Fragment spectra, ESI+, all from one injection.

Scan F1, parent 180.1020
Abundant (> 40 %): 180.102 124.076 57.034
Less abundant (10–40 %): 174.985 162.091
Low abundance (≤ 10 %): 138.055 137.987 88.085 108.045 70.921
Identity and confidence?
Likely formula C10H13NO2 ([M+H]+, ion C10H14NO2+). Elutes at 203 s.
Peak assignments: 57.034 C3H5O+; 108.045 C6H6NO+ loss of C4H8O; 124.076 C7H10NO+ loss of C3H4O; 138.055 C7H8NO2+ loss of C3H6; 162.091 C10H12NO+ loss of H2O; 180.102 C10H14NO2+ precursor

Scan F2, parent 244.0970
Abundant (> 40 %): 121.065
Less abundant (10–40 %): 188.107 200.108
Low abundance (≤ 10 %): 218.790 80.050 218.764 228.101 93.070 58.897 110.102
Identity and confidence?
Likely formula C14H13NO3 ([M+H]+, ion C14H14NO3+). Elutes at 197 s.
Peak assignments: 80.050 C5H6N+; 93.070 C7H9+; 121.065 C8H9O+; 188.107 C12H14NO+ loss of C2O2; 200.108 C13H14NO+ loss of CO2

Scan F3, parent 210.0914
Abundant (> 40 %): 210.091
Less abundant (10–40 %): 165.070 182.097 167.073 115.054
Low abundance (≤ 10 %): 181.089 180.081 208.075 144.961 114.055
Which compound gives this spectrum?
Ion formula C14H12NO+; adduct and structure open. Elutes at 198 s.
Peak assignments: 115.054 C9H7+ loss of C5H5NO; 165.070 C13H9+ loss of CH3NO; 167.073 C12H9N+•; 180.081 C13H10N+ loss of CH2O; 181.089 C13H11N+•; 182.097 C13H12N+ loss of CO; 210.091 C14H12NO+ precursor

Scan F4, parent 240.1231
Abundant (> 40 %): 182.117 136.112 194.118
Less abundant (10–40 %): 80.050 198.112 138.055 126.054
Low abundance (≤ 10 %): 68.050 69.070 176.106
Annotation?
Likely formula C12H17NO4 ([M+H]+, ion C12H18NO4+). Class: Carboxylic acids and derivatives. Elutes at 200 s.
Peak assignments: 68.050 C4H6N+; 69.070 C5H9+; 80.050 C5H6N+; 126.054 C6H8NO2+; 136.112 C9H14N+; 138.055 C7H8NO2+; 176.106 C11H14NO+ loss of CH2O2 + H2O; 182.117 C10H16NO2+ loss of C2H2O2; 194.118 C11H16NO2+ loss of CH2O2; 198.112 C10H16NO3+ loss of C2H2O
Chance of each structure for C12H17NO4 [M+H]+: 2-[2-(2-hydroxyacetyl)pyrrol-1-yl]-3-methylpentanoic acid, CCC(C)C(C(=O)O)n1cccc1C(=O)CO, p=0.12; none of these, p=0.88

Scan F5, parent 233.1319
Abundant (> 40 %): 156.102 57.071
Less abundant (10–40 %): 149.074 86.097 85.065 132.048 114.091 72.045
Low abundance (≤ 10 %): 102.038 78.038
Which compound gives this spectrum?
Likely formula C10H20N2O2S ([M+H]+, ion C10H21N2O2S+). Class: Carboxylic acids and derivatives. Elutes at 197 s.
Peak assignments: 57.071 C4H9+; 72.045 C3H6NO+; 78.038 C2H8NS+; 85.065 C5H9O+; 86.097 C5H12N+; 102.038 C4H8NS+; 114.091 C6H12NO+; 132.048 C5H10NOS+; 149.074 C5H13N2OS+ loss of C5H8O; 156.102 C8H14NO2+ loss of C2H7NS
Chance of each structure for C10H20N2O2S [M+H]+: CCC(C)C(=O)NCCC(=O)NCCS (in silico), p=0.15; none of these, p=0.85

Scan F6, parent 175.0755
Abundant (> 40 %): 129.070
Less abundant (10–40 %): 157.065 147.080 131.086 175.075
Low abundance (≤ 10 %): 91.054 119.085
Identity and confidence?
Ion formula C11H11O2+; adduct and structure open. Elutes at 205 s.
Peak assignments: 91.054 C7H7+ loss of C4H4O2; 129.070 C10H9+ loss of CH2O2; 131.086 C10H11+ loss of CO2; 147.080 C10H11O+ loss of CO; 157.065 C11H9O+ loss of H2O; 175.075 C11H11O2+ precursor

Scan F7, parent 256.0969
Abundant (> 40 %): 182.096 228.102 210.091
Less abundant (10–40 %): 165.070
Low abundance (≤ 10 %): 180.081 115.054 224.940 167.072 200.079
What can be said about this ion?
Likely formula C15H13NO3 ([M+H]+, ion C15H14NO3+). Elutes at 202 s.
Peak assignments: 165.070 C13H9+ loss of C2H5NO3; 180.081 C13H10N+ loss of C2H4O3; 182.096 C13H12N+ loss of C2H2O3; 210.091 C14H12NO+ loss of CH2O2; 228.102 C14H14NO2+ loss of CO
Chance of each structure for C15H13NO3 [M+H]+: O=Cc1ccc2n1C(Cc1ccccc1)C(=O)OC2, p=0.31; none of these, p=0.69

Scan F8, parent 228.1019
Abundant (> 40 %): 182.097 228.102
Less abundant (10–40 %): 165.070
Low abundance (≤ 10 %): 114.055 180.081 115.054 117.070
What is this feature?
Ion formula C14H14NO2+; adduct and structure open. Elutes at 197 s.
Peak assignments: 114.055 C5H8NO2+; 165.070 C13H9+ loss of CH5NO2; 180.081 C13H10N+ loss of CH4O2; 182.097 C13H12N+ loss of CH2O2; 228.102 C14H14NO2+ precursor

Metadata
The study covers: Botrytis cinerea, Bacillus subtilis
Mass spectrometer: Q Exactive HF
Method: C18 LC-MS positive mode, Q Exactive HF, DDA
Title: Botrytis-Bacillus - Interaction
Tags: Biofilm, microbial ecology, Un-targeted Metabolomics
